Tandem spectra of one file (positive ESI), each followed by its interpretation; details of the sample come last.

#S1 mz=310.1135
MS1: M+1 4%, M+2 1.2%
> 121.029 ... 210 (C7H5O2+ (C4H15NO7 lost))
> 167.034 ... 271 (C8H7O4+ (C3H13NO5 lost))
> 172.060 ... 85 (C7H10NO4+ (C4H10O5 lost))
> 179.034 ... 134 (C9H7O4+ (C2H13NO5 lost))
> 197.045 ... 181 (C9H9O5+ (C2H11NO4 lost))
> 232.083 ... 99 (C9H14NO6+ (C2H6O3 lost))
> 256.081 ... 93 (C11H14NO6+ (3 H2O lost))
> 274.092 ... 999 (C11H16NO7+ (2 H2O lost))
> 292.102 ... 358 (C11H18NO8+ (H2O lost))
> 310.113 ... 94 (C11H20NO9+ (precursor))
What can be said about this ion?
Level 2: N-acetylneuraminate | C11H19NO9 | [M+H]+ | OC1CC(O)(C(=O)O)OC(C(O)C(O)CO)C1N=C(C)O Ambiguous: Aceneuramic acid (CC(=O)NC(C(O)CC(=O)C(=O)O)C(O)C(O)C(O)CO) fits too. (Organooxygen compounds). Retention 10.4 min.

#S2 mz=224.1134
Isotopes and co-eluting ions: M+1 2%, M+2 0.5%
> 56.050 ... 33
> 74.061 ... 117 (C3H8NO+ (C5H10O5 lost))
> 86.061 ... 124 (C4H8NO+ (C4H10O5 lost))
> 114.055 ... 55 (C5H8NO2+ (C3H10O4 lost))
> 132.030 ... 80
> 158.082 ... 83 (C7H12NO3+ (CH6O3 lost))
> 170.081 ... 54 (C8H12NO3+ (3 H2O lost))
> 188.092 ... 355 (C8H14NO4+ (2 H2O lost))
> 206.102 ... 999 (C8H16NO5+ (H2O lost))
> 224.113 ... 232 (C8H18NO6+ (precursor))
Best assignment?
C8H18NO6+; most likely C8H17NO6 as [M+H]+. No structure assigned. Class: Organooxygen compounds. (p = 0.98). Retention 10.5 min.
Chance of each structure for C8H17NO6 [M+H]+: O=CC(NCCO)C(O)C(O)C(O)CO (in silico), p=0.12; 3-(2-hydroxyethylamino)-6-(hydroxymethyl)oxane-2,4,5-triol, OCCNC1C(O)OC(CO)C(O)C1O, p=0.07; OCCNCC1OC(O)(CO)C(O)C1O, p=0.04; other, p=0.77

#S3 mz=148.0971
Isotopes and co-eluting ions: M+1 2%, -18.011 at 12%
> 56.050 ... 252 (C3H6N+ (C3H8O3 lost))
> 69.034 ... 219 (C4H5O+ (C2H9NO2 lost))
> 70.066 ... 213 (C4H8N+ (C2H6O3 lost))
> 82.066 ... 164 (C5H8N+ (CH6O3 lost))
> 84.082 ... 62 (C5H10N+ (CH2O2 + H2O lost))
> 85.066 ... 142 (C5H9O+ (CH5NO2 lost))
> 102.056 ... 479 (C4H8NO2+ (C2H6O lost))
> 112.076 ... 249 (C6H10NO+ (2 H2O lost))
> 130.087 ... 489 (C6H12NO2+ (H2O lost))
> 148.097 ... 999 (C6H14NO3+ (precursor))
What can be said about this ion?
The ion is C6H14NO3+. (p = 0.99). Retention 10.5 min.

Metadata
Organism or sample type: Homo sapiens
Instrument: Thermo Q Exactive HF hybrid Orbitrap
Study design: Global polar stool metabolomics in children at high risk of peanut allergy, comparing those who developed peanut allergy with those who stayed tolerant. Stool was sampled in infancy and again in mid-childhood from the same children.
Clinical group: not peanut allergic (tolerant)
Time: infancy
Material: feces
Sample: allergic infant: Tolerant infant; chromatography: HILIC; SeQuant ZIC-pHILIC (150 x 2.1 mm,5um)
Project: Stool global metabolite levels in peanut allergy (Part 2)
